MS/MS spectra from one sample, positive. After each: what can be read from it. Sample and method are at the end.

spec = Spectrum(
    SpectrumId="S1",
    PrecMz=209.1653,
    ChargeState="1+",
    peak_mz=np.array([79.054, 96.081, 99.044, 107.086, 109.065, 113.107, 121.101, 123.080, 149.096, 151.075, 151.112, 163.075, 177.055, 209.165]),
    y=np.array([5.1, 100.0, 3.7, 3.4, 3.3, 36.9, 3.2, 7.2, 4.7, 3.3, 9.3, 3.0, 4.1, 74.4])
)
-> The ion is C12H21N2O+. (p = 0.99). It comes off at 1.1 min.
Ranked candidates for C12H20N2O [M+H]+: 1-(3,4,5,6-tetrahydro-2H-azepin-7-yl)azepan-2-one, O=C1CCCCCN1C1=NCCCCC1 (0.12); something else (0.88)

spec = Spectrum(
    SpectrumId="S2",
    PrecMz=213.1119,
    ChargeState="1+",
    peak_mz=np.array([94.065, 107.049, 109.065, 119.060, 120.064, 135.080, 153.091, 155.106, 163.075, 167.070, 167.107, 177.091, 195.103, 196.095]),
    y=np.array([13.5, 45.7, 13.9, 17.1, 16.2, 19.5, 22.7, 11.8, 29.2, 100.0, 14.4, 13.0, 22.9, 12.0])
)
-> No confident match or formula. It comes off at 2.4 min.

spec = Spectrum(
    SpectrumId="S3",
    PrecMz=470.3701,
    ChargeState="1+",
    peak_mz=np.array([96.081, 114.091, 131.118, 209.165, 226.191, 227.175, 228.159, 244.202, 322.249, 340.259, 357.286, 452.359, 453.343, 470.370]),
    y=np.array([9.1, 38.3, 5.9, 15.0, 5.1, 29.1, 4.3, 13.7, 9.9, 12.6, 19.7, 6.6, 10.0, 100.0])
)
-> Fragment formulas: 227.175 C12H23N2O2+, 114.091 C6H12NO+. The ion is C24H48N5O4+. (p = 0.99). It comes off at 2.3 min.

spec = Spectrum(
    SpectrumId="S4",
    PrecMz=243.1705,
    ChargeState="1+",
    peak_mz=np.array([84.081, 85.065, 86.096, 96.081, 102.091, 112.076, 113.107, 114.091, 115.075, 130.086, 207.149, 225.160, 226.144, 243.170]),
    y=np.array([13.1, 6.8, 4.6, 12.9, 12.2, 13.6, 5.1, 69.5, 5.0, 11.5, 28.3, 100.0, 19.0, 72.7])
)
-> Fragments: 226.144 C12H20NO3+, 225.160 C12H21N2O2+, 207.149 C12H19N2O+, 114.091 C6H12NO+. The ion is C12H23N2O3+. (p = 0.99). It comes off at 0.6 min.

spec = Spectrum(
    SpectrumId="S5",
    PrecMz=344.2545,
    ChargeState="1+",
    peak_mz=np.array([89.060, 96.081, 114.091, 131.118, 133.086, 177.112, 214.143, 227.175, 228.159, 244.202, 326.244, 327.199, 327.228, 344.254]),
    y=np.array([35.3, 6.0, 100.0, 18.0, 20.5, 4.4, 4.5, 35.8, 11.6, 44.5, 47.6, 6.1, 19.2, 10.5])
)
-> Assigned ions: 326.244 C17H32N3O3+, 114.091 C6H12NO+. Likely formula C17H33N3O4 ([M+H]+, ion C17H34N3O4+). (p = 0.89). It comes off at 2.2 min.

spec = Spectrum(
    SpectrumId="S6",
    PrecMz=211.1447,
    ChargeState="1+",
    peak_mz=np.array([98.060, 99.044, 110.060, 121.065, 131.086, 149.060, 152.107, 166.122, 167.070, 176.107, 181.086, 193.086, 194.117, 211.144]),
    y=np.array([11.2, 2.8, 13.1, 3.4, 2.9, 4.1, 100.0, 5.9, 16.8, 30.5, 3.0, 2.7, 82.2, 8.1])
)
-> Assigned ions: 194.117 C11H16NO2+, 152.107 C9H14NO+. The ion is C11H19N2O2+. (p = 1.00). It comes off at 0.7 min.

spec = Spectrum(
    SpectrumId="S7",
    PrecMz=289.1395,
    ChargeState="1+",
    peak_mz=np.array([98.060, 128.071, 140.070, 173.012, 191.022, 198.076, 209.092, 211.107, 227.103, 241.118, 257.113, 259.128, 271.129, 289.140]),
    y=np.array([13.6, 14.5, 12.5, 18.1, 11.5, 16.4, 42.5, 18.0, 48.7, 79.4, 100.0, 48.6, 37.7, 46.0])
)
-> Main product ions: 257.113 C11H17N2O5+, 241.118 C11H17N2O4+, 227.103 C10H15N2O4+. The ion is C12H21N2O6+. (p = 0.99). It comes off at 0.5 min.

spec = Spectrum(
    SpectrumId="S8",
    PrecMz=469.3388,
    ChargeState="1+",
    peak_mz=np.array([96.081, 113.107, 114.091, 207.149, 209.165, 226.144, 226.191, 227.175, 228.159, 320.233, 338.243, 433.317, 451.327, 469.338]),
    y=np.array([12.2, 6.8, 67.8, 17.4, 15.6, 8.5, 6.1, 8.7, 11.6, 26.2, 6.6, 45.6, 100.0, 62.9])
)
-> Fragment formulas: 451.327 C24H43N4O4+, 433.317 C24H41N4O3+, 320.233 C18H30N3O2+, 114.091 C6H12NO+. Likely formula C24H44N4O5 ([M+H]+, ion C24H45N4O5+). (p = 0.91). It comes off at 2.5 min.
Ranked candidates for C24H44N4O5 [M+H]+: O=C1CCCCCNC(=O)CCCCCNC(=O)CCCC(O)CNC(=O)CCCCCN1 (in silico) (0.11); O=C1CCCCCNC(=O)CCCCCNC(=O)CCC(O)CCNC(=O)CCCCCN1 (in silico) (0.03); something else (0.86)

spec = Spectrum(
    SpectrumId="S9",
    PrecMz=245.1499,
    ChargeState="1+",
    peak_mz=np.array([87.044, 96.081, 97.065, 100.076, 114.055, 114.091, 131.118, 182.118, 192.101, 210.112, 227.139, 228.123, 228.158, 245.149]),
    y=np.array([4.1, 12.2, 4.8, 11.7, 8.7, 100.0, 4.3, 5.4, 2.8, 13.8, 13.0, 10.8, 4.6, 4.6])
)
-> Main product ions: 228.123 C11H18NO4+, 227.139 C11H19N2O3+, 210.112 C11H16NO3+, 114.091 C6H12NO+, 100.076 C5H10NO+, 96.081 C6H10N+. Likely formula C11H20N2O4 ([M+H]+, ion C11H21N2O4+). (p = 0.87). It comes off at 0.7 min.

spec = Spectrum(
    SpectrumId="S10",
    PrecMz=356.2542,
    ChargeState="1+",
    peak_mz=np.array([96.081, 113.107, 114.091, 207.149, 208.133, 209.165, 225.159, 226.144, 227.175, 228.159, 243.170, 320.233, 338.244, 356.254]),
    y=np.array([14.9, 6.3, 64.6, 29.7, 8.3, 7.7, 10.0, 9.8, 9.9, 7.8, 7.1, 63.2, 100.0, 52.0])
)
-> Peaks explained: 338.244 C18H32N3O3+, 320.233 C18H30N3O2+, 225.159 C12H21N2O2+, 207.149 C12H19N2O+, 114.091 C6H12NO+, 96.081 C6H10N+. Likely formula C18H33N3O4 ([M+H]+, ion C18H34N3O4+). (p = 0.71). It comes off at 1.8 min.

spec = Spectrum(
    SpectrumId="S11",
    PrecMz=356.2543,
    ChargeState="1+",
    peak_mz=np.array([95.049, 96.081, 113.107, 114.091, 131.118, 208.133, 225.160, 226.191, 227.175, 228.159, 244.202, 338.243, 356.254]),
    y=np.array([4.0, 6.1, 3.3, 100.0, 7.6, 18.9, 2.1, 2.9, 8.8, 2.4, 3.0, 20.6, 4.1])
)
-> Main product ions: 338.243 C18H32N3O3+, 114.091 C6H12NO+. Likely formula C18H33N3O4 ([M+H]+, ion C18H34N3O4+). (p = 0.96). It comes off at 2.4 min.
Ranked candidates for C18H33N3O4 [M+H]+: CC(=O)CCCC(=O)NCCCCCC(=O)NCCCCCC(N)=O (in silico) (0.23); something else (0.77)

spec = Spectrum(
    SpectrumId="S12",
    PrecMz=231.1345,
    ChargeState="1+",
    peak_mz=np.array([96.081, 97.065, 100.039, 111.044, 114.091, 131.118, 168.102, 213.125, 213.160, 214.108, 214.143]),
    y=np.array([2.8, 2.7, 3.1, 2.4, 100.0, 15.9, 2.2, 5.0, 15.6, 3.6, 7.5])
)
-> Fragments: 131.118 C6H15N2O+, 114.091 C6H12NO+. The ion is C10H19N2O4+. (p = 1.00). It comes off at 0.6 min.
Ranked candidates for C10H18N2O4 [M+H]+: 4-[(6-amino-6-oxohexyl)amino]-4-oxobutanoic acid, NC(=O)CCCCCNC(=O)CCC(=O)O (0.18); something else (0.82)

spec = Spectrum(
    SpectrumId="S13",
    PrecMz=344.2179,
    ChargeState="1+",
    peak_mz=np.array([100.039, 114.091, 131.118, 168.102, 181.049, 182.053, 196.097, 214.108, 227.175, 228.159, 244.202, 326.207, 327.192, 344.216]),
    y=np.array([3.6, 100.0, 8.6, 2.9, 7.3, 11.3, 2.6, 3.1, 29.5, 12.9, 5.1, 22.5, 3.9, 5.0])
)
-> Peaks explained: 326.207 C16H28N3O4+, 228.159 C12H22NO3+, 227.175 C12H23N2O2+, 181.049 C9H9O4+, 131.118 C6H15N2O+, 114.091 C6H12NO+. Likely formula C16H29N3O5 ([M+H]+, ion C16H30N3O5+). Class: Fatty Acyls. (p = 0.99). It comes off at 2.0 min.
Ranked candidates for C16H29N3O5 [M+H]+: NC(=O)CCCCCNC(=O)CCCCCNC(=O)CCC(=O)O (in silico) (0.13); something else (0.87)

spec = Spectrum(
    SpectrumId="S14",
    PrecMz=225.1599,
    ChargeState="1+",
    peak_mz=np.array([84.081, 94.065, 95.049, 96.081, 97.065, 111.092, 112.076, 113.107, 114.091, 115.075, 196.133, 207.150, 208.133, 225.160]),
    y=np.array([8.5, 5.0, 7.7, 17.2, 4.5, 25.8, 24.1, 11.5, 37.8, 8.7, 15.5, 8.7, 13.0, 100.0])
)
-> Assigned ions: 114.091 C6H12NO+, 112.076 C6H10NO+, 111.092 C6H11N2+, 96.081 C6H10N+. The ion is C12H21N2O2+. (p = 0.98). It comes off at 0.5 min.

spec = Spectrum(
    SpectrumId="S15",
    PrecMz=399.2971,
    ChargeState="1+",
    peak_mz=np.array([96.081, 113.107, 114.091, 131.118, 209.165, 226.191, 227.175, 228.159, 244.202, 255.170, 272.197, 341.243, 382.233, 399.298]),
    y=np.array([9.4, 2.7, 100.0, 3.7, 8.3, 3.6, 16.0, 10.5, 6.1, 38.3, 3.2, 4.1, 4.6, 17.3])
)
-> Main product ions: 255.170 C13H23N2O3+, 228.159 C12H22NO3+, 227.175 C12H23N2O2+, 114.091 C6H12NO+. Likely formula C20H38N4O4 ([M+H]+, ion C20H39N4O4+). (p = 0.96). It comes off at 2.5 min.
Ranked candidates for C20H38N4O4 [M+H]+: CC(=O)NCCCCCC(=O)NCCCCCC(=O)NCCCCCC(N)=O (in silico) (0.13); 6-acetamido-N-[4-(6-acetamidohexanoylamino)butyl]hexanamide, CC(=O)NCCCCCC(=O)NCCCCNC(=O)CCCCCNC(C)=O (0.05); something else (0.82)

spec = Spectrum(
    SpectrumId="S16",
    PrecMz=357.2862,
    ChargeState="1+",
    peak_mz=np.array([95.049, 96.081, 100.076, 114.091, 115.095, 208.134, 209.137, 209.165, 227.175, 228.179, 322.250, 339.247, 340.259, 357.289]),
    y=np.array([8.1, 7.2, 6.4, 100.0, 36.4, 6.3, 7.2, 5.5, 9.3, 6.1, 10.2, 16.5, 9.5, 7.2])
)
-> The ion is C18H37N4O3+. Another ion of the same compound would help confirm this. (p = 0.91). It comes off at 2.4 min.

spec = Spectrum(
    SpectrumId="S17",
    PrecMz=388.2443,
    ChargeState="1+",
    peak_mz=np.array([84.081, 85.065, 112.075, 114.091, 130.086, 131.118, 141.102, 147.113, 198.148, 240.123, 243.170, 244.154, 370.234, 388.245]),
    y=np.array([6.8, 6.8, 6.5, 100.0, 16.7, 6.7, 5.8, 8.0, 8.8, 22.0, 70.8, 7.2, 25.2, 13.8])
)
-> Fragment formulas: 370.234 C18H32N3O5+, 243.170 C12H23N2O3+, 114.091 C6H12NO+. Likely formula C18H33N3O6 ([M+H]+, ion C18H34N3O6+). Class: Carboxylic acids and derivatives. (p = 0.85). It comes off at 2.2 min.

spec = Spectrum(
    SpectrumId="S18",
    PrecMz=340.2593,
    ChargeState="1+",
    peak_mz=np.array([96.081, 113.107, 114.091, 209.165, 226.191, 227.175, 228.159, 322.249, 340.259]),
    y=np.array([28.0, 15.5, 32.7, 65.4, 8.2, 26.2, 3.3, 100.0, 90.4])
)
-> Main product ions: 322.249 C18H32N3O2+, 209.165 C12H21N2O+, 114.091 C6H12NO+. The ion is C18H34N3O3+. (p = 0.99). It comes off at 2.4 min.

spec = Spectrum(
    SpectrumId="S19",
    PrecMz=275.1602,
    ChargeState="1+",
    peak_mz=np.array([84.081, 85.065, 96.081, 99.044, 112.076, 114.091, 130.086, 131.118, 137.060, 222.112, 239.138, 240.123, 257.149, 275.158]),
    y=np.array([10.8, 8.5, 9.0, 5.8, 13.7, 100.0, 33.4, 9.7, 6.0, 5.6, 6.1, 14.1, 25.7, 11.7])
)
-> Likely formula C12H22N2O5 ([M+H]+, ion C12H23N2O5+). (p = 0.81). It comes off at 0.6 min.
Ranked candidates for C12H22N2O5 [M+H]+: 2-(6-aminohexanoylamino)hexanedioic acid, NCCCCCC(=O)NC(CCCC(=O)O)C(=O)O (0.10); CC(=O)NCCCCNC(CCCC(=O)O)C(=O)O (0.10); something else (0.80)

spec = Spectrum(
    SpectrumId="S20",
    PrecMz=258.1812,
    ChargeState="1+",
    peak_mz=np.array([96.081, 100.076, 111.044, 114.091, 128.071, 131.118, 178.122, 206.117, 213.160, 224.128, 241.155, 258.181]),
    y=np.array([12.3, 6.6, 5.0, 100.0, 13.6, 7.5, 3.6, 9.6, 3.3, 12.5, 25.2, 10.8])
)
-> Fragment formulas: 241.155 C12H21N2O3+, 128.071 C6H10NO2+, 114.091 C6H12NO+. Likely formula C12H23N3O3 ([M+H]+, ion C12H24N3O3+). (p = 0.97). It comes off at 0.5 min.
Ranked candidates for C12H23N3O3 [M+H]+: NC(=O)CCCCCNC(=O)CCCCC(N)=O (in silico) (0.18); something else (0.82)

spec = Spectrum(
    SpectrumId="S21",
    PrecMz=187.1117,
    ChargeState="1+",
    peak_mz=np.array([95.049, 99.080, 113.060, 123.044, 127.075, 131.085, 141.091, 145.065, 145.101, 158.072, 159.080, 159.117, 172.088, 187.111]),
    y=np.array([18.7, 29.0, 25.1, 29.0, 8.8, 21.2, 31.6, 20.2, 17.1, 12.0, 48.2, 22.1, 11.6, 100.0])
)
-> The ion is C13H15O+. May be an in-source fragment. (p = 0.94). It comes off at 2.5 min.

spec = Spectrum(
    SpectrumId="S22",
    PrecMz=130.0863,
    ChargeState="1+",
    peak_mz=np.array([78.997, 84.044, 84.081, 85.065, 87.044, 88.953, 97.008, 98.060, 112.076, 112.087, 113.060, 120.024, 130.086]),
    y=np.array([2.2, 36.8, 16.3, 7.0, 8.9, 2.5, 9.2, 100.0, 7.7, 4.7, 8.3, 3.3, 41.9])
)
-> Fragments: 98.060 C5H8NO+, 84.044 C4H6NO+. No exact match. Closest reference: Glutamic acid gamma methyl ester, COC(=O)CCC(N)C(=O)O ([M+H]+ 162.0761), shifted by -31.9898 (-O2). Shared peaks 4, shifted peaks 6. So [M+H]+ of C6H11NO2. Most simply two oxygens fewer, position undetermined. Treat the relationship as a lead only. Possibly an in-source product of S19. It comes off at 0.6 min.

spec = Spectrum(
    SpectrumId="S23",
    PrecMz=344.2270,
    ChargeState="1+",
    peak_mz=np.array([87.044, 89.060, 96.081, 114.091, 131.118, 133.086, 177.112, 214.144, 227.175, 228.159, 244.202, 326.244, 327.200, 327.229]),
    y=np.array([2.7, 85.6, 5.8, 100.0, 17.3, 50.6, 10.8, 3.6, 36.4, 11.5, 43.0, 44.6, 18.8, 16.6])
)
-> Fragment formulas: 327.200 C14H31O8+, 133.086 C6H13O3+, 89.060 C4H9O2+. The ion is C14H34NO8+. Class: Organooxygen compounds. (p = 1.00). It comes off at 2.2 min.

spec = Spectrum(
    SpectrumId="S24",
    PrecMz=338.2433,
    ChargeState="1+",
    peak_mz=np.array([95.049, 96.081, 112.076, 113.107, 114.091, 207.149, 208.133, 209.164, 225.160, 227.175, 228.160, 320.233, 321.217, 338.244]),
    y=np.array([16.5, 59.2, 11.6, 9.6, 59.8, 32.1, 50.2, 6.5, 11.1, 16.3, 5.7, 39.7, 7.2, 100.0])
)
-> Assigned ions: 114.091 C6H12NO+, 96.081 C6H10N+. The ion is C18H32N3O3+. (p = 1.00). It comes off at 1.9 min.

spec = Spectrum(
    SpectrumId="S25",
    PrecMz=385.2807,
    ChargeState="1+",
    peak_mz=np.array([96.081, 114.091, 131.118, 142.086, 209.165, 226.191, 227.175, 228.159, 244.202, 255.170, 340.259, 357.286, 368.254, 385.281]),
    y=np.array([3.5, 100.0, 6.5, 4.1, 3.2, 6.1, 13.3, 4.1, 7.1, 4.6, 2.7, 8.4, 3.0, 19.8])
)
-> Fragments: 227.175 C12H23N2O2+, 114.091 C6H12NO+. Likely formula C19H36N4O4 ([M+H]+, ion C19H37N4O4+). Class: Carboxylic acids and derivatives. (p = 0.86). It comes off at 2.4 min.
Ranked candidates for C19H36N4O4 [M+H]+: NC(=O)CCCCCNC(=O)CCCCCNC(=O)CCCCCNC=O (in silico) (0.13); something else (0.87)

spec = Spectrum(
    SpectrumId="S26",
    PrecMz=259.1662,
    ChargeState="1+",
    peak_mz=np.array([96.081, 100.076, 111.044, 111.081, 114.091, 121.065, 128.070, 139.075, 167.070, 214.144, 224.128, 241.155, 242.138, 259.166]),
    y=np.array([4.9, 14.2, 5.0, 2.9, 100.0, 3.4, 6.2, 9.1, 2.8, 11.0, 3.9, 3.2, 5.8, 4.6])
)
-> Main product ions: 214.144 C11H20NO3+, 114.091 C6H12NO+, 100.076 C5H10NO+. Likely formula C12H22N2O4 ([M+H]+, ion C12H23N2O4+). (p = 0.96). It comes off at 1.6 min.
Ranked candidates for C12H22N2O4 [M+H]+: NC(=O)CCCCC(=O)NCCCCCC(=O)O (in silico) (0.11); something else (0.89)

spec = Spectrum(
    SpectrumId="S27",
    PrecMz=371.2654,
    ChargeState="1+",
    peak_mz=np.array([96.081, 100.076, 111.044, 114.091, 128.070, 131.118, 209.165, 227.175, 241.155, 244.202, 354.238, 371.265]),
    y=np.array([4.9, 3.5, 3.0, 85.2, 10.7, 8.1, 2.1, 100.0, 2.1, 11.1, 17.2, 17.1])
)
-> Main product ions: 354.238 C18H32N3O4+, 244.202 C12H26N3O2+, 227.175 C12H23N2O2+, 131.118 C6H15N2O+, 128.070 C6H10NO2+, 114.091 C6H12NO+. Likely formula C18H34N4O4 ([M+H]+, ion C18H35N4O4+). (p = 0.97). It comes off at 2.1 min.
Ranked candidates for C18H34N4O4 [M+H]+: NC(=O)CCCCCNC(=O)CCCCCNC(=O)CCCCC(N)=O (in silico) (0.22); something else (0.78)

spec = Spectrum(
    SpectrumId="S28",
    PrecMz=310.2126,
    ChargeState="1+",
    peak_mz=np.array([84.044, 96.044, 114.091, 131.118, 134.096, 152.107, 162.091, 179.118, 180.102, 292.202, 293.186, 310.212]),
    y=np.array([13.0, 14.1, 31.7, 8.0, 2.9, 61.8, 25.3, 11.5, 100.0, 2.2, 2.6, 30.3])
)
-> Main product ions: 180.102 C10H14NO2+, 152.107 C9H14NO+. The ion is C16H28N3O3+. (p = 0.99). It comes off at 2.0 min.

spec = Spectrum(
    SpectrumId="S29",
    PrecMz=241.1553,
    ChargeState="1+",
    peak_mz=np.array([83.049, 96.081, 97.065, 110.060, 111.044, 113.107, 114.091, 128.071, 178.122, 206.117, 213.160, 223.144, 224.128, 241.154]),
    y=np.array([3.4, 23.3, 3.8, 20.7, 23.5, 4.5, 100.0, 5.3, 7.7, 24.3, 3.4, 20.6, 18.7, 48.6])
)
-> The ion is C12H21N2O3+. (p = 1.00). It comes off at 0.6 min.

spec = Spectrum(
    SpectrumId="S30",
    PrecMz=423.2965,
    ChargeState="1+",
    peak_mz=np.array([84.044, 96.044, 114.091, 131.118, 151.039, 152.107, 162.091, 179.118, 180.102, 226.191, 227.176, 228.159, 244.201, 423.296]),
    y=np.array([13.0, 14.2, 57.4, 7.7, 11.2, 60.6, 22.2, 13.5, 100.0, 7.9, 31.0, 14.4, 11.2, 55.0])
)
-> Main product ions: 180.102 C10H14NO2+, 152.107 C9H14NO+, 114.091 C6H12NO+. The ion is C22H39N4O4+. (p = 0.93). It comes off at 2.5 min.

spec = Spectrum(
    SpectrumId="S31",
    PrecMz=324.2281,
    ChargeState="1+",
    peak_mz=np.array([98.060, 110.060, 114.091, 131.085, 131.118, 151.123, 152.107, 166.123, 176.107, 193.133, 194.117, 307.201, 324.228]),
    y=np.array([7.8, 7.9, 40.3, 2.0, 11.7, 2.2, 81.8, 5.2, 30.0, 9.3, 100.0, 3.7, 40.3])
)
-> Assigned ions: 194.117 C11H16NO2+, 193.133 C11H17N2O+, 176.107 C11H14NO+, 152.107 C9H14NO+, 131.118 C6H15N2O+, 114.091 C6H12NO+. Likely formula C17H29N3O3 ([M+H]+, ion C17H30N3O3+). (p = 0.86). It comes off at 2.3 min.

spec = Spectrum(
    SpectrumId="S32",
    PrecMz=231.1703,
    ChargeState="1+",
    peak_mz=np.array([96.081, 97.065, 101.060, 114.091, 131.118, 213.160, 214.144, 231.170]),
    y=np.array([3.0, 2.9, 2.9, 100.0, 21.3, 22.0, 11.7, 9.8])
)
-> Main product ions: 214.144 C11H20NO3+, 213.160 C11H21N2O2+, 131.118 C6H15N2O+, 114.091 C6H12NO+. The ion is C11H23N2O3+. (p = 0.96). It comes off at 0.6 min.
Ranked candidates for C11H22N2O3 [M+H]+: 6-(5-hydroxypentanoylamino)hexanamide, NC(=O)CCCCCNC(=O)CCCCO (0.25); something else (0.75)

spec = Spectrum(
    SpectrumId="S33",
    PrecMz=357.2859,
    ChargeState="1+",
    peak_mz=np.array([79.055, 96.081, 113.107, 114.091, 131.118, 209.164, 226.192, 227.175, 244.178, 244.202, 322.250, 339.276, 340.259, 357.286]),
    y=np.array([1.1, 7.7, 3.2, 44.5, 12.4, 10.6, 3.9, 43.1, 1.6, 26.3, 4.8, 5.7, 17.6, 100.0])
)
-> Fragments: 244.202 C12H26N3O2+, 227.175 C12H23N2O2+, 114.091 C6H12NO+. Likely formula C18H36N4O3 ([M+H]+, ion C18H37N4O3+). (p = 0.99). It comes off at 1.1 min.
Ranked candidates for C18H36N4O3 [M+H]+: NCCCCCC(=O)NCCCCCC(=O)NCCCCCC(N)=O (in silico) (0.21); something else (0.79)

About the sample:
Species named by the depositors: Homo sapiens
MS platform: Q Exactive
Study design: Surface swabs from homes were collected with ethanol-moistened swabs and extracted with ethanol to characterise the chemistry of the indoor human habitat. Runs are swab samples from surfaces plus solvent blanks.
Setting: house
Material: surface swab
Extract: ethanol
Study: Homechem LCMS data
Tags: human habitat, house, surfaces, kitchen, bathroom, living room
